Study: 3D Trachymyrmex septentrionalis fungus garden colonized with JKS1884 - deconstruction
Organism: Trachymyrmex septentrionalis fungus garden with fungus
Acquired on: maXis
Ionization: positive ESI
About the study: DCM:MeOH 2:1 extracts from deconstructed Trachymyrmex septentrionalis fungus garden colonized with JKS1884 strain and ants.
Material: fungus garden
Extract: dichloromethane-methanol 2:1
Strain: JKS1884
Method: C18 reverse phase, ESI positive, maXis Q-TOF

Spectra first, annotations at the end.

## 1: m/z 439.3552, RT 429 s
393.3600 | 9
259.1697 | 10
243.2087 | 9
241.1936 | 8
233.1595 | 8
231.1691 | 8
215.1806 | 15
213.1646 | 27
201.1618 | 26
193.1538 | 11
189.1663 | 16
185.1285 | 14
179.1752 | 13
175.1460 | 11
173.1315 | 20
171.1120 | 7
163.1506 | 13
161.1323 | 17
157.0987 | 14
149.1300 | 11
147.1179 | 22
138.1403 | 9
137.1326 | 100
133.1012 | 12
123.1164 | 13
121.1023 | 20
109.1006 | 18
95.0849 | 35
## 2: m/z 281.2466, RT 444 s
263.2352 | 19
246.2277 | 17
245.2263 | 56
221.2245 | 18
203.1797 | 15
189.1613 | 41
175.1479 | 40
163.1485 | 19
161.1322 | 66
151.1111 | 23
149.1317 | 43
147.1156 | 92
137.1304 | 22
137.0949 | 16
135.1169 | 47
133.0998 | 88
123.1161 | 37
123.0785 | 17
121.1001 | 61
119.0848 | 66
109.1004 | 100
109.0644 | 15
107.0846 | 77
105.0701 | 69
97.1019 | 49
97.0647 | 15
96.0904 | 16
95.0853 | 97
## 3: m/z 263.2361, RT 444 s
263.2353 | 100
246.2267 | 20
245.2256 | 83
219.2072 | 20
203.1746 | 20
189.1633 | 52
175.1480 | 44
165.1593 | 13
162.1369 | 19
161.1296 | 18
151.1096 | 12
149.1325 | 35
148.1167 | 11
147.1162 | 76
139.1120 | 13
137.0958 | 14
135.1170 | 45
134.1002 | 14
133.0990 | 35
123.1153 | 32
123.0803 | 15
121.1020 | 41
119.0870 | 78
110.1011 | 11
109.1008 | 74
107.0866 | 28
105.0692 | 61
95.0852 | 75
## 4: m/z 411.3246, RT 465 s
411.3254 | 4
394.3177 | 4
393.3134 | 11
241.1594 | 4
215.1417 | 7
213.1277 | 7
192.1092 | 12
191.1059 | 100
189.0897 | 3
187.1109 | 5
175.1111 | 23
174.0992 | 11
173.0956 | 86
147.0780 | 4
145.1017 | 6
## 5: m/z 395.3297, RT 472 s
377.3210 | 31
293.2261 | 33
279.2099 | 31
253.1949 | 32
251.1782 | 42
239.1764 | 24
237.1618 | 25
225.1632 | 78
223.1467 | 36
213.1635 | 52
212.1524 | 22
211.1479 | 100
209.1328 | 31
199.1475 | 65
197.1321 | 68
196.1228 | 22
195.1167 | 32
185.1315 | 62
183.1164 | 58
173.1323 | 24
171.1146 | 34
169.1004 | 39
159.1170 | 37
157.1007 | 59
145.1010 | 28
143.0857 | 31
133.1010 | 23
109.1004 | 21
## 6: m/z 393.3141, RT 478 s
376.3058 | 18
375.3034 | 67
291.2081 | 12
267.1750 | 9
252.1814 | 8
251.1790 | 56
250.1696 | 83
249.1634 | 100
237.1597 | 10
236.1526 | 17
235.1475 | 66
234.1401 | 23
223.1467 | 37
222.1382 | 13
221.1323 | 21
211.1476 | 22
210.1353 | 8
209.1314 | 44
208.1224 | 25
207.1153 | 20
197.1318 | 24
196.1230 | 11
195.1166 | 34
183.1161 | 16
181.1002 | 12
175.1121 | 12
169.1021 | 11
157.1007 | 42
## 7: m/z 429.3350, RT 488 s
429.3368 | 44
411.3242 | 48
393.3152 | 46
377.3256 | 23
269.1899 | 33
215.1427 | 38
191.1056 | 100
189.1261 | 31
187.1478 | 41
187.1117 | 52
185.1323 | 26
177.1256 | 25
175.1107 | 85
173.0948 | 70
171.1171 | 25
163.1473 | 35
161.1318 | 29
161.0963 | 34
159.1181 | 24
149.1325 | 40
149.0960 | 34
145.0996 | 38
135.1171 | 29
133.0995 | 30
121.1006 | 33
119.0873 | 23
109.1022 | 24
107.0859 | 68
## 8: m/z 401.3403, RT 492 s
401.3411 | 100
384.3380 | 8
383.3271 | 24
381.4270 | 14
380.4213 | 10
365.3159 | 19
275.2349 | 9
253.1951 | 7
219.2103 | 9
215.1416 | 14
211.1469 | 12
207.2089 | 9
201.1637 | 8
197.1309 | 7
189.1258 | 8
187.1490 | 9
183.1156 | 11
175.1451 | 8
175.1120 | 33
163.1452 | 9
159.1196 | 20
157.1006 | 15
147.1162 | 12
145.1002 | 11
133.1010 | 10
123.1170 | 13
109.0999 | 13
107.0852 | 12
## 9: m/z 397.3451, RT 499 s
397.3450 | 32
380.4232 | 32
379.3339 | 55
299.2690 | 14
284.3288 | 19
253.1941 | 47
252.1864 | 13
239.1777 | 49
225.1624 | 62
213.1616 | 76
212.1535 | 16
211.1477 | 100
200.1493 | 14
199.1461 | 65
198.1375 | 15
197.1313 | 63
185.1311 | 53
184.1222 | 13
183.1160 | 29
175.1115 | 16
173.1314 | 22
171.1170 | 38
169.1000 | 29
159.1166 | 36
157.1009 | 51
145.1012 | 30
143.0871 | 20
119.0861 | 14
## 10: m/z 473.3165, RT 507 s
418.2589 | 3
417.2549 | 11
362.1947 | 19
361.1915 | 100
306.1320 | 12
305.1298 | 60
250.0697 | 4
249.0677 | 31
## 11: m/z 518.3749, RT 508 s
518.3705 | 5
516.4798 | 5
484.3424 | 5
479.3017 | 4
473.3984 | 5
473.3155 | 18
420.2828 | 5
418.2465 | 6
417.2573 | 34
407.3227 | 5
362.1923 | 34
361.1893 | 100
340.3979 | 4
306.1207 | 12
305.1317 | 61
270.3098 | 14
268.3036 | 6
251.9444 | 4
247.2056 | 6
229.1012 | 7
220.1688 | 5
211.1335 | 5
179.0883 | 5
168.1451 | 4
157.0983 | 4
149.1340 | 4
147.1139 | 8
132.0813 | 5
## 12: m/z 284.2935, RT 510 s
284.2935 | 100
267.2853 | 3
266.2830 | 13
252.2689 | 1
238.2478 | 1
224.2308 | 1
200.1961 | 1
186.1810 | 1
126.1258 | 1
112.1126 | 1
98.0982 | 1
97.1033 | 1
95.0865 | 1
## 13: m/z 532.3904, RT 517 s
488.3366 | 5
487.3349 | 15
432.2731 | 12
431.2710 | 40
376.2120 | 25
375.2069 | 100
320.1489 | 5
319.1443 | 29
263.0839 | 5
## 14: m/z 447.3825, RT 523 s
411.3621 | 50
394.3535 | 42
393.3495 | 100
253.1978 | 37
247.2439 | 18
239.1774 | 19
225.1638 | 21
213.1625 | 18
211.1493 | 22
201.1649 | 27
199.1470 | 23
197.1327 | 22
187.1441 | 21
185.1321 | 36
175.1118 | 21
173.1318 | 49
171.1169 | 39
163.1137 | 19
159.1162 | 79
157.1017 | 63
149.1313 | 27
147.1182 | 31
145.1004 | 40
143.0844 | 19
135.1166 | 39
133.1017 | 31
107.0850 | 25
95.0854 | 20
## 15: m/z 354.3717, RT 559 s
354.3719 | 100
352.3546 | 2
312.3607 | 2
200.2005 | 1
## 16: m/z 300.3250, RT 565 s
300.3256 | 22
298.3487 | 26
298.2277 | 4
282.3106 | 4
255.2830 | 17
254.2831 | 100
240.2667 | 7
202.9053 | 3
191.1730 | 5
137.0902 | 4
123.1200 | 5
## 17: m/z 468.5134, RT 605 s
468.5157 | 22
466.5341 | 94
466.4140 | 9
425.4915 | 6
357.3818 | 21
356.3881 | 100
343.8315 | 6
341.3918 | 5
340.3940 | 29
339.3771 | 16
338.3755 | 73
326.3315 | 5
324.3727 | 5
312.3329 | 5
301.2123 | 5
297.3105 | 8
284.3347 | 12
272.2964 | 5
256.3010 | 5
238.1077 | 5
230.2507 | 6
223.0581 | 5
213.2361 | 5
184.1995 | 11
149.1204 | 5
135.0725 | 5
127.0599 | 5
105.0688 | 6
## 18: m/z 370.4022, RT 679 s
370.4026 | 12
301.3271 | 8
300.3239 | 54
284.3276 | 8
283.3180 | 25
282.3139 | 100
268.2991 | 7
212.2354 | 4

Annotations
1 (439.3552): Ion formula C30H47O2+; adduct and structure open. Confidence 1.00.
2 (281.2466): Ion formula C18H33O2+; adduct and structure open. Class: Fatty Acyls. Confidence 1.00.
3 (263.2361): Ion formula C18H31O+; adduct and structure open. Class: Fatty Acyls. Confidence 1.00. Co-elutes with 2, which gives this ion as a fragment: possibly formed in the source.
4 (411.3246): Ion formula C28H43O2+; adduct and structure open. Class: Steroids and steroid derivatives.
5 (395.3297): Ion formula C28H43O+; adduct and structure open. Class: Steroids and steroid derivatives.
6 (393.3141): Best ion formula, uncertain: C28H41O+. Confidence 0.86.
7 (429.3350): Likely formula C28H44O3 ([M+H]+, ion C28H45O3+). Class: Steroids and steroid derivatives.
Ranked candidates for C28H44O3 [M+H]+: 0.31 Ergosterol peroxide, CC(C)C(C)C=CC(C)C1CCC2C1(C)CCC1C23C=CC2(CC(O)CCC12C)OO3; 0.09 CC(C)CC=CC(C)C1CCC2C1(C)CCC1C23C=CC2(CC(C)(O)CCC12C)OO3; 0.04 CC(C)C(C)C=CC(C)C1CCC2(C)C1CCC1C3(C)CCC(O)CC34C=CC12OO4; 0.56 something else
8 (401.3403): Ion formula C27H45O2+; adduct and structure open. Class: Steroids and steroid derivatives. Confidence 1.00.
Ranked candidates for C27H44O2 [M+H]+: 0.30 alfacalcidol, C=C1C(=CC=C2CCCC3(C)C2CCC3C(C)CCCC(C)C)CC(O)CC1O; 0.11 7-Oxocholesterol, CC(C)CCCC(C)C1CCC2C3C(=O)C=C4CC(O)CCC4(C)C3CCC12C; 0.10 CC(C)CCCC(C)C1CCC2C3CCC45OC4C(=O)CCC5(C)C3CCC12C; 0.49 something else
9 (397.3451): Ion formula C28H45O+; adduct and structure open. Class: Steroids and steroid derivatives. Confidence 1.00.
10 (473.3165): Likely formula C29H45O3P ([M+H]+, ion C29H46O3P+). Class: Benzene and substituted derivatives.
Ranked candidates for C29H45O3P [M+H]+: 0.25 CC(C)(C)c1ccc(OP(C)(=O)Oc2ccc(C(C)(C)C)cc2C(C)(C)C)c(C(C)(C)C)c1; 0.14 bis(2,4-ditert-butylphenyl) methyl phosphite, COP(Oc1ccc(C(C)(C)C)cc1C(C)(C)C)Oc1ccc(C(C)(C)C)cc1C(C)(C)C; 0.11 Cc1cc(C(C)(C)C)c(OP(O)Oc2ccc(C(C)(C)C)cc2C(C)(C)C)c(C(C)(C)C)c1; 0.50 something else
11 (518.3749): No annotation.
12 (284.2935): Likely formula C18H37NO ([M+H]+, ion C18H38NO+). Confidence 0.97.
Ranked candidates for C18H37NO [M+H]+: 0.32 N-octadecylidenehydroxylamine, CCCCCCCCCCCCCCCCCC=NO; 0.13 N-octadecan-2-ylidenehydroxylamine, CCCCCCCCCCCCCCCCC(C)=NO; 0.55 something else
13 (532.3904): Ion formula C32H55NO3P+; adduct and structure open. Class: Benzene and substituted derivatives. Confidence 0.98.
14 (447.3825): Likely formula C29H50O3 ([M+H]+, ion C29H51O3+). Class: Steroids and steroid derivatives.
15 (354.3717): Likely formula C23H47NO ([M+H]+, ion C23H48NO+). Confidence 0.97.
Ranked candidates for C23H47NO [M+H]+: 0.05 N-undecyldodecanamide, CCCCCCCCCCCNC(=O)CCCCCCCCCCC; 0.05 CCCCCCCCCCCCCCCCCCCCCNC(C)=O (in silico); 0.03 N-icosyl-N-methylacetamide, CCCCCCCCCCCCCCCCCCCCN(C)C(C)=O; 0.87 something else
16 (300.3250): Ion formula C19H42NO+; adduct and structure open.
17 (468.5134): Ion formula C31H66NO+; adduct and structure open. Confidence 0.94.
18 (370.4022): Ion formula C24H52NO+; adduct and structure open. Class: Organonitrogen compounds.
